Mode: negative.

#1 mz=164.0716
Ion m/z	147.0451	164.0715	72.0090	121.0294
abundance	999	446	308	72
label	C9H7O2- (loss of NH3)	C9H10NO2- precursor	C2H2NO2- (loss of C7H8)	C7H5O2- (loss of C2H5N)
-> Phenylalanine, NC(Cc1ccccc1)C(=O)O or a close isomer (C9H11NO2, [M-H]-). Class: Carboxylic acids and derivatives. Confidence 0.96. tR 204 s. CE 40.
Possible structures for C9H11NO2 [M-H]- (probability): Phenylalanine, NC(Cc1ccccc1)C(=O)O 0.48; something else 0.52

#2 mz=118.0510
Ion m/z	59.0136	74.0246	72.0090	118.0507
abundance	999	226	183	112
label	C2H3O2- (loss of C2H5NO)	C2H4NO2- (loss of C2H4O)	C2H2NO2- (loss of C2H6O)	C4H8NO3- precursor
-> Ion C4H8NO3-, likely [M-H]- of C4H9NO3; structure open. Confidence 0.95. tR 204 s. CE 40.
Possible structures for C4H9NO3 [M-H]- (probability): threonine, CC(O)C(N)C(=O)O 0.44; N-hydroxy-N-(2-hydroxyethyl)acetamide, CC(=O)N(O)CCO 0.09; .gamma.-Amino-.beta.-hydroxybutyric acid, NCC(O)CC(=O)O 0.08; N-ethoxy-N-hydroxyacetamide, CCON(O)C(C)=O 0.08; N-hydroxy-N-(1-hydroxyethyl)acetamide, CC(=O)N(O)C(C)O 0.05; something else 0.26

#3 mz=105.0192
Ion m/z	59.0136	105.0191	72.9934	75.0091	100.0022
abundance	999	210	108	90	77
label	C2H3O2- (loss of CH2O2)	C3H5O4- precursor	C2HO3- (loss of CH4O)	C2H3O3- (loss of CH2O)	-
-> The ion is C3H5O4-. Confidence 1.00. tR 204 s. CE 40.

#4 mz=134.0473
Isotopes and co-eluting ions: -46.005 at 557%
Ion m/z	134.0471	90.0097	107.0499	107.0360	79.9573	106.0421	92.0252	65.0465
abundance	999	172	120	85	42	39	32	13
label	C5H4N5- precursor	C4N3- (loss of CH4N2)	-	C4H3N4- (loss of HCN)	-	-	C4H2N3- (loss of CH2N2)	-
-> The ion is C5H4N5-. Confidence 1.00. tR 204 s. CE 40.

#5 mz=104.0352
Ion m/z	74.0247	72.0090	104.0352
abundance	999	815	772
label	C2H4NO2- (loss of CH2O)	C2H2NO2- (loss of CH4O)	C3H6NO3- precursor
-> Ion C3H6NO3-, likely [M-H]- of C3H7NO3; structure open. Confidence 0.98. tR 208 s. CE 40.
Possible structures for C3H7NO3 [M-H]- (probability): SERINE, NC(CO)C(=O)O 0.48; 2,3-dihydroxypropanamide, NC(=O)C(O)CO 0.14; N,2-dihydroxy-N-methylacetamide, CN(O)C(=O)CO (in silico) 0.03; something else 0.35

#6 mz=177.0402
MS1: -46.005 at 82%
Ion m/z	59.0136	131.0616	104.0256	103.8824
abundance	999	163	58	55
label	C2H3O2-	-	-	-
-> The ion is C6H9O6-. Confidence 0.98. tR 210 s. CE 40.

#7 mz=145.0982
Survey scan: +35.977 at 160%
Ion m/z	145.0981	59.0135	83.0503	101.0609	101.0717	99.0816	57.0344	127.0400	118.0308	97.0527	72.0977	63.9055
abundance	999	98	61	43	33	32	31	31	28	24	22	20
label	C6H13N2O2- precursor	C2H3O2- (loss of C4H10N2)	C5H7O- (loss of CH6N2O)	C5H9O2- (loss of CH4N2)	C4H9N2O- (loss of C2H4O)	-	C3H5O- (loss of C3H8N2O)	-	-	-	-	-
-> The ion is C6H13N2O2-. Confidence 1.00. tR 212 s. CE 40.

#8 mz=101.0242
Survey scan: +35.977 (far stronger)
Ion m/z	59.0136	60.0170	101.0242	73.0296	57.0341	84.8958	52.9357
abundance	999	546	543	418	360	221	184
label	C2H3O2- (loss of C2H2O)	-	C4H5O3- precursor	C3H5O2- (loss of CO)	C3H5O- (loss of CO2)	-	-
-> The ion is C4H5O3-. Confidence 1.00. tR 212 s. CE 40.

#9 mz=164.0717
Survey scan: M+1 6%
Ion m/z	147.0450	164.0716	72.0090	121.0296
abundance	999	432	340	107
label	C9H7O2- (loss of NH3)	C9H10NO2- precursor	C2H2NO2- (loss of C7H8)	C7H5O2- (loss of C2H5N)
-> Phenylalanine, NC(Cc1ccccc1)C(=O)O or a close isomer (C9H11NO2, [M-H]-). Class: Carboxylic acids and derivatives. Confidence 0.95. tR 216 s. CE 40.
Possible structures for C9H11NO2 [M-H]- (probability): Phenylalanine, NC(Cc1ccccc1)C(=O)O 0.48; something else 0.52

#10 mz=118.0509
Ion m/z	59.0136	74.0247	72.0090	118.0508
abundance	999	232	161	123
label	C2H3O2- (loss of C2H5NO)	C2H4NO2- (loss of C2H4O)	C2H2NO2- (loss of C2H6O)	C4H8NO3- precursor
-> Ion C4H8NO3-, likely [M-H]- of C4H9NO3; structure open. Class: Carboxylic acids and derivatives. Confidence 0.95. tR 216 s. CE 40.
Possible structures for C4H9NO3 [M-H]- (probability): threonine, CC(O)C(N)C(=O)O 0.44; N-hydroxy-N-(2-hydroxyethyl)acetamide, CC(=O)N(O)CCO 0.09; .gamma.-Amino-.beta.-hydroxybutyric acid, NCC(O)CC(=O)O 0.08; N-ethoxy-N-hydroxyacetamide, CCON(O)C(C)=O 0.08; N-hydroxy-N-(1-hydroxyethyl)acetamide, CC(=O)N(O)C(C)O 0.05; something else 0.26

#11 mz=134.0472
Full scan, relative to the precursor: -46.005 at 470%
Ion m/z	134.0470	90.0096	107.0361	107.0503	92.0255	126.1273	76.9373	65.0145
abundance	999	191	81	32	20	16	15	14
label	C5H4N5- precursor	C4N3- (loss of CH4N2)	C4H3N4- (loss of HCN)	-	C4H2N3- (loss of CH2N2)	-	-	C3HN2- (loss of C2H3N3)
-> The ion is C5H4N5-. Confidence 1.00. tR 218 s. CE 40.

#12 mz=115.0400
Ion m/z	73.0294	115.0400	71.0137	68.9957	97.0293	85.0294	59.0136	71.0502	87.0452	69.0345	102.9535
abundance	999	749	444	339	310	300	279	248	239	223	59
label	C3H5O2- (loss of C2H2O)	C5H7O3- precursor	C3H3O2- (loss of C2H4O)	-	C5H5O2- (loss of H2O)	C4H5O2- (loss of CH2O)	C2H3O2- (loss of C3H4O)	C4H7O- (loss of CO2)	C4H7O2- (loss of CO)	C4H5O- (loss of CH2O2)	-
-> The ion is C5H7O3-. Confidence 0.99. tR 220 s. CE 40.

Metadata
Source given for the study: Homo sapiens
Mass spectrometer: Thermo Q Exactive Plus Orbitrap
Run details: material: Brain; chromatography: HILIC; Water''s Xbridge amide (100 x 3mm, 3.5 um)
Data set: Title: Myeloid cell-derived creatine in the hypoxic niche promotes glioblastoma growth
Repository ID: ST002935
